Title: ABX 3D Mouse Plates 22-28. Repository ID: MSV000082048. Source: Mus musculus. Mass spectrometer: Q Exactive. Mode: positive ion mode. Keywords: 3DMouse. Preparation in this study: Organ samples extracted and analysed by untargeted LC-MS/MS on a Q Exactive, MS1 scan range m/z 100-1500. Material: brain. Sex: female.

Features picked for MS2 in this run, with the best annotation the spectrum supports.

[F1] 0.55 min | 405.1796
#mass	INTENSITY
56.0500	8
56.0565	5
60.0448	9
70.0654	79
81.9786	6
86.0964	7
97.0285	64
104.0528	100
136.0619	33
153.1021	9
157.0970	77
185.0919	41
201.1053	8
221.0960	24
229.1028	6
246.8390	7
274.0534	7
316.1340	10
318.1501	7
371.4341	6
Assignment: C16H29N4O6S+; most likely C16H28N4O6S as [M+H]+. No structure assigned.
Fragment ions: m/z 56.0500 C3H6N+; m/z 60.0448 C2H6NO+; m/z 70.0654 C4H8N+; m/z 86.0964 C5H12N+; m/z 97.0285 C5H5O2+; m/z 104.0528 C4H10NS+; m/z 153.1021 C8H13N2O+; m/z 157.0970 C7H13N2O2+; m/z 185.0919 C8H13N2O3+; m/z 201.1053 C9H17N2OS+
Ranked candidates for C16H28N4O6S [M+H]+: CSCCC(NC(=O)C1CCCN1C(=O)C(N)CO)C(=O)NC(C)C(=O)O (in silico) 22%; something else 78%

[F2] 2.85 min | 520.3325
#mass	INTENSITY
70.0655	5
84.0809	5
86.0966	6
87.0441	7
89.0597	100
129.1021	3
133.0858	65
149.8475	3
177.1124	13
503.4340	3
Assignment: Composition C22H50NO12+; not identified further.
Fragment ions: m/z 87.0441 C4H7O2+; m/z 89.0597 C4H9O2+; m/z 133.0858 C6H13O3+; m/z 177.1124 C8H17O4+

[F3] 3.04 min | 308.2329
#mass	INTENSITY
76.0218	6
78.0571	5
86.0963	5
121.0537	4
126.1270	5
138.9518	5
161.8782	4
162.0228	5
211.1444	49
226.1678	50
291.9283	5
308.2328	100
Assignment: Composition C17H30N3O2+; not identified further. This ion alone may not settle the call.
Fragment ions: m/z 86.0963 C5H12N+; m/z 126.1270 C8H16N+; m/z 211.1444 C11H19N2O2+ (C6H11N lost); m/z 308.2328 C17H30N3O2+ (precursor)

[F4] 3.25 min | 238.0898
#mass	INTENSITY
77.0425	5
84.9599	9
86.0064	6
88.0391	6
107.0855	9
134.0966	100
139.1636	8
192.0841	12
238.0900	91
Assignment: C12H16NO2S+; most likely C12H15NO2S as [M+H]+. No structure assigned.
Fragment ions: m/z 77.0425 C3H9S+; m/z 86.0064 C3H4NS+; m/z 88.0391 C3H6NO2+; m/z 107.0855 C8H11+; m/z 134.0966 C9H12N+; m/z 192.0841 C11H14NS+ (CH2O2 lost); m/z 238.0900 C12H16NO2S+ (precursor)
Ranked candidates for C12H15NO2S [M+H]+: 2-(3,5-dimethylphenyl)-1,3-thiazolidine-4-carboxylic acid, Cc1cc(C)cc(C2NC(C(=O)O)CS2)c1 30%; 2-(3,4-dimethylphenyl)-1,3-thiazolidine-4-carboxylic acid, Cc1ccc(C2NC(C(=O)O)CS2)cc1C 27%; 2-(2,5-dimethylphenyl)-1,3-thiazolidine-4-carboxylic acid, Cc1ccc(C)c(C2NC(C(=O)O)CS2)c1 3%; something else 40%

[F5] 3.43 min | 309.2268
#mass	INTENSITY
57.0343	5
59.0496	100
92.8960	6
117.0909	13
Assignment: C15H33O6+; most likely C15H32O6 as [M+H]+. No structure assigned.
Fragment ions: m/z 57.0343 C3H5O+; m/z 59.0496 C3H7O+; m/z 117.0909 C6H13O2+
Ranked candidates for C15H32O6 [M+H]+: PPG (5), CC(O)COC(C)COC(C)COC(C)COC(C)CO 28%; CC(O)COCC(C)OC(C)COCC(C)OC(C)CO 8%; CC(O)COC(C)COCC(C)OCC(C)OCC(C)O 4%; OCCCOCCCOCCCOCCCOCCCO 3%; something else 57%

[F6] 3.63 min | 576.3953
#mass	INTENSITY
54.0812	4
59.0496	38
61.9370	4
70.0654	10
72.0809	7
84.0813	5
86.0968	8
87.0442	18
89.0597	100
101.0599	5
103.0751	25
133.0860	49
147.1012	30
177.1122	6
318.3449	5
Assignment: C26H58NO12+; most likely C26H54O12 as [M+NH4]+. No structure assigned.
Fragment ions: m/z 59.0496 C3H7O+; m/z 87.0442 C4H7O2+; m/z 89.0597 C4H9O2+; m/z 101.0599 C5H9O2+; m/z 103.0751 C5H11O2+; m/z 133.0860 C6H13O3+; m/z 147.1012 C7H15O3+; m/z 177.1122 C8H17O4+
Ranked candidates for C26H54O12 [M+NH4]+: COCCOCCOCCOCCOCCOCCOCCOCCOCCOCCOCCOC(C)C 21%; CCCOCCOCCOCCOCCOCCOCCOCCOCCOCCOCCOCCOC 9%; CCCOCCOCCOCCOCC(COCCOCCOCCOC)OCCOCCOCCOC 4%; something else 66%

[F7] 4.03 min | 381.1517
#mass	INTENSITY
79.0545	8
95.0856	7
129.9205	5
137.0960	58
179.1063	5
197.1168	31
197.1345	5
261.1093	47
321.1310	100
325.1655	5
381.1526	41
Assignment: C17H26NaO8+; most likely C17H26O8 as [M+Na]+. No structure assigned.
Fragment ions: m/z 79.0545 C6H7+; m/z 95.0856 C7H11+; m/z 137.0960 C9H13O+; m/z 179.1063 C11H15O2+; m/z 197.1168 C11H17O3+; m/z 261.1093 C13H18NaO4+; m/z 321.1310 C15H22NaO6+ (C2H4O2 lost); m/z 381.1526 C17H26NaO8+ (precursor)
Ranked candidates for C17H26O8 [M+Na]+: CCC(=O)C(OC(C)=O)C1OC(C)C(C)C(OC(C)=O)C1OC(C)=O 7%; CCC1CC(COC(C)=O)C(OC(C)=O)C(OC(C)=O)C1OC(C)=O 6%; something else 87%

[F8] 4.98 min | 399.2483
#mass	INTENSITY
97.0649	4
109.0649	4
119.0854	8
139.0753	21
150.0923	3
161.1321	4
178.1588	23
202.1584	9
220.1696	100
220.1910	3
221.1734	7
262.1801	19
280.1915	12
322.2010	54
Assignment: C20H35N2O6+; most likely C20H31NO6 as [M+NH4]+. No structure assigned. This ion alone may not settle the call.
Fragment ions: m/z 119.0854 C9H11+; m/z 139.0753 C8H11O2+; m/z 178.1588 C12H20N+; m/z 202.1584 C14H20N+; m/z 220.1696 C14H22NO+; m/z 262.1801 C16H24NO2+; m/z 280.1915 C16H26NO3+; m/z 322.2010 C18H28NO4+ (C2H7NO2 lost)

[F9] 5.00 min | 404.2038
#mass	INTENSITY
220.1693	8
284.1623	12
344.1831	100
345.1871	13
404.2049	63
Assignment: C20H31NNaO6+; most likely C20H31NO6 as [M+Na]+. No structure assigned.
Fragment ions: m/z 220.1693 C14H22NO+; m/z 284.1623 C16H23NNaO2+; m/z 344.1831 C18H27NNaO4+ (C2H4O2 lost); m/z 404.2049 C20H31NNaO6+ (precursor)

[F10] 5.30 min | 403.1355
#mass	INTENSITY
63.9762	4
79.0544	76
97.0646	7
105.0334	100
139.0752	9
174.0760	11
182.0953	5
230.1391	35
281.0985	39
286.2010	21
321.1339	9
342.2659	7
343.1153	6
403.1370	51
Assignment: C19H24NaO8+; most likely C19H24O8 as [M+Na]+. No structure assigned.
Fragment ions: m/z 79.0544 C6H7+; m/z 97.0646 C6H9O+; m/z 105.0334 C7H5O+; m/z 139.0752 C8H11O2+; m/z 281.0985 C12H18NaO6+; m/z 321.1339 C17H21O6+ (C2H3NaO2 lost); m/z 343.1153 C17H20NaO6+ (C2H4O2 lost); m/z 403.1370 C19H24NaO8+ (precursor)
Ranked candidates for C19H24O8 [M+Na]+: CC(=O)OCC(CCOC(=O)c1ccccc1)(COC(C)=O)COC(C)=O (in silico) 13%; COC(C=CC(OC(C)=O)C(COC(C)=O)OC(=O)c1ccccc1)OC 3%; something else 84%

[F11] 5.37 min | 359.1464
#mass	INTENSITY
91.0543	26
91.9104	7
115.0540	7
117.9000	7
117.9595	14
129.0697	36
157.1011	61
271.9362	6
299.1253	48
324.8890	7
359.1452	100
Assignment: C18H24NaO6+; most likely C18H24O6 as [M+Na]+. No structure assigned.
Fragment ions: m/z 91.0543 C7H7+; m/z 115.0540 C9H7+; m/z 129.0697 C10H9+; m/z 157.1011 C12H13+; m/z 299.1253 C16H20NaO4+ (C2H4O2 lost); m/z 359.1452 C18H24NaO6+ (precursor)
Ranked candidates for C18H24O6 [M+Na]+: CC(=O)OCC(CCc1ccccc1)(COC(C)=O)COC(C)=O (in silico) 7%; [(3R,4S,6R)-4,6-diacetyloxy-6-phenylhexan-3-yl] acetate, CCC(OC(C)=O)C(CC(OC(C)=O)c1ccccc1)OC(C)=O 5%; CC(=O)OC(C)c1cc(C(C)OC(C)=O)cc(C(C)OC(C)=O)c1 4%; something else 84%

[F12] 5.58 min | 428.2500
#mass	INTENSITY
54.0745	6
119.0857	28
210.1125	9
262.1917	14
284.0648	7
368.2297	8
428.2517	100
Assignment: Composition C22H35N3NaO4+; not identified further. This ion alone may not settle the call.
Fragment ions: m/z 119.0857 C9H11+; m/z 210.1125 C11H16NO3+; m/z 262.1917 C15H24N3O+; m/z 368.2297 C20H31N3NaO2+ (C2H4O2 lost); m/z 428.2517 C22H35N3NaO4+ (precursor)

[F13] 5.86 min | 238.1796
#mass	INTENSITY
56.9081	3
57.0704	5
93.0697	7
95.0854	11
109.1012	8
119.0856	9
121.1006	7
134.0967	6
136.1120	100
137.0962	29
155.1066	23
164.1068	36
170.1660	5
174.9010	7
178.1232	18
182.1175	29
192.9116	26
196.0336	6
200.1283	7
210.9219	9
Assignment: Composition C14H24NO2+; not identified further.
Fragment ions: m/z 57.0704 C4H9+; m/z 93.0697 C7H9+; m/z 95.0854 C7H11+; m/z 109.1012 C8H13+; m/z 119.0856 C9H11+; m/z 121.1006 C9H13+; m/z 134.0967 C9H12N+; m/z 136.1120 C9H14N+; m/z 137.0962 C9H13O+; m/z 155.1066 C9H15O2+ (C5H9N lost); m/z 164.1068 C10H14NO+ (C4H10O lost); m/z 178.1232 C11H16NO+ (C3H8O lost); m/z 182.1175 C10H16NO2+ (C4H8 lost)

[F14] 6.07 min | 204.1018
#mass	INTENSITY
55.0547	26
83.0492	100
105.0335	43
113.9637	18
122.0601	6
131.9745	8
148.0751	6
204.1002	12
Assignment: Composition C12H14NO2+; not identified further.
Fragment ions: m/z 55.0547 C4H7+; m/z 83.0492 C5H7O+; m/z 105.0335 C7H5O+ (C5H9NO lost); m/z 122.0601 C7H8NO+ (C5H6O lost); m/z 148.0751 C9H10NO+ (C3H4O lost); m/z 204.1002 C12H14NO2+ (precursor)

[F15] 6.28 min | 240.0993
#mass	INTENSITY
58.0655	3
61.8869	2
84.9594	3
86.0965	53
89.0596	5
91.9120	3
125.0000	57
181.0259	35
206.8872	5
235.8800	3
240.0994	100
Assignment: Composition C8H19NO5P+; not identified further. May be an in-source fragment.
Fragment ions: m/z 58.0655 C3H8N+; m/z 86.0965 C5H12N+; m/z 89.0596 C4H9O2+; m/z 125.0000 C2H6O4P+; m/z 181.0259 C5H10O5P+ (C3H9N lost); m/z 240.0994 C8H19NO5P+ (precursor)

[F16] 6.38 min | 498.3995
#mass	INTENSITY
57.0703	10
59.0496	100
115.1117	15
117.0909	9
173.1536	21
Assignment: C25H56NO8+; most likely C25H52O8 as [M+NH4]+. No structure assigned. Likely class: Organooxygen compounds.
Fragment ions: m/z 57.0703 C4H9+; m/z 59.0496 C3H7O+; m/z 115.1117 C7H15O+; m/z 117.0909 C6H13O2+; m/z 173.1536 C10H21O2+
Ranked candidates for C25H52O8 [M+NH4]+: CCCCOCC(C)OCC(C)OCC(C)OCC(C)OCC(C)OCC(C)OCC(C)O 25%; CCCCOC(C)COC(C)COC(C)COC(C)COC(C)COC(C)COC(C)CO 7%; something else 68%

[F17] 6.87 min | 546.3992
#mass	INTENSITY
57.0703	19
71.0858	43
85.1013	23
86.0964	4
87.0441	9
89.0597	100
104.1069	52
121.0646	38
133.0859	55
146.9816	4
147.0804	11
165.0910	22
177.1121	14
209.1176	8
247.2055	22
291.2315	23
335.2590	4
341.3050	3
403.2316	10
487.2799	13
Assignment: Composition C29H56NO8+; not identified further.
Fragment ions: m/z 57.0703 C4H9+; m/z 71.0858 C5H11+; m/z 85.1013 C6H13+; m/z 87.0441 C4H7O2+; m/z 121.0646 C8H9O+; m/z 147.0804 C10H11O+; m/z 165.0910 C10H13O2+; m/z 209.1176 C12H17O3+; m/z 247.2055 C17H27O+; m/z 291.2315 C19H31O2+; m/z 403.2316 C20H35O8+

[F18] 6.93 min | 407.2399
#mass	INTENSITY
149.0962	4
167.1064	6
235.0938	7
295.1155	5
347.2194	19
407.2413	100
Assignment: C21H36NaO6+; most likely C21H36O6 as [M+Na]+. No structure assigned.
Fragment ions: m/z 149.0962 C10H13O+; m/z 167.1064 C10H15O2+; m/z 235.0938 C11H16NaO4+; m/z 295.1155 C13H20NaO6+; m/z 347.2194 C19H32NaO4+ (C2H4O2 lost); m/z 407.2413 C21H36NaO6+ (precursor)

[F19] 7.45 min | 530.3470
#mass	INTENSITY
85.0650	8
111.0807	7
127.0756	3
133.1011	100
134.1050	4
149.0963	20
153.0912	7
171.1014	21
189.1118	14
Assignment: Composition C31H48NO6+; not identified further.
Fragment ions: m/z 85.0650 C5H9O+; m/z 111.0807 C7H11O+; m/z 133.1011 C10H13+; m/z 149.0963 C10H13O+; m/z 153.0912 C9H13O2+; m/z 171.1014 C9H15O3+; m/z 189.1118 C9H17O4+

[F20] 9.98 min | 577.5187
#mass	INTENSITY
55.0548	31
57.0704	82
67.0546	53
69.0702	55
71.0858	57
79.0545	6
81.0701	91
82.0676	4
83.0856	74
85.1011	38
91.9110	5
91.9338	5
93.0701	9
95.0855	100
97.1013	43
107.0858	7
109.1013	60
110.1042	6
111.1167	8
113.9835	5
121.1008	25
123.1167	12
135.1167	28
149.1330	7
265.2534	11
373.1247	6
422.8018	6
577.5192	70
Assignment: Ion formula probably C37H69O4+.
Fragment ions: m/z 55.0548 C4H7+; m/z 57.0704 C4H9+; m/z 67.0546 C5H7+; m/z 69.0702 C5H9+; m/z 71.0858 C5H11+; m/z 79.0545 C6H7+; m/z 81.0701 C6H9+; m/z 83.0856 C6H11+; m/z 85.1011 C6H13+; m/z 93.0701 C7H9+; m/z 95.0855 C7H11+; m/z 97.1013 C7H13+; m/z 107.0858 C8H11+; m/z 109.1013 C8H13+; m/z 111.1167 C8H15+; m/z 121.1008 C9H13+; m/z 123.1167 C9H15+; m/z 135.1167 C10H15+; m/z 149.1330 C11H17+; m/z 265.2534 C18H33O+; m/z 577.5192 C37H69O4+ (precursor)

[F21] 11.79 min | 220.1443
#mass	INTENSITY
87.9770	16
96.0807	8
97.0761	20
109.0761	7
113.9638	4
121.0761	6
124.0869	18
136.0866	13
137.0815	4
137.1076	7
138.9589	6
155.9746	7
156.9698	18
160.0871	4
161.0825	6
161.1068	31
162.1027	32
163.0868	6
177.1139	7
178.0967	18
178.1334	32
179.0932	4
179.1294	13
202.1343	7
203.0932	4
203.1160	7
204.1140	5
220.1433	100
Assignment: C12H18N3O+; most likely C12H17N3O as [M+H]+. No structure assigned.
Fragment ions: m/z 96.0807 C6H10N+; m/z 97.0761 C5H9N2+; m/z 109.0761 C6H9N2+; m/z 121.0761 C7H9N2+ (C5H9NO lost); m/z 124.0869 C6H10N3+ (C6H8O lost); m/z 136.0866 C7H10N3+ (C5H8O lost); m/z 137.1076 C8H13N2+ (C4H5NO lost); m/z 160.0871 C9H10N3+ (C3H8O lost); m/z 161.0825 C10H11NO+•; m/z 161.1068 C10H13N2+ (C2H5NO lost); m/z 162.1027 C9H12N3+ (C3H6O lost); m/z 163.0868 C9H11N2O+ (C3H7N lost); m/z 178.0967 C9H12N3O+ (C3H6 lost); m/z 178.1334 C10H16N3+ (C2H2O lost); m/z 202.1343 C12H16N3+ (H2O lost); m/z 204.1140 C11H14N3O+ (CH4 lost); m/z 220.1433 C12H18N3O+ (precursor)
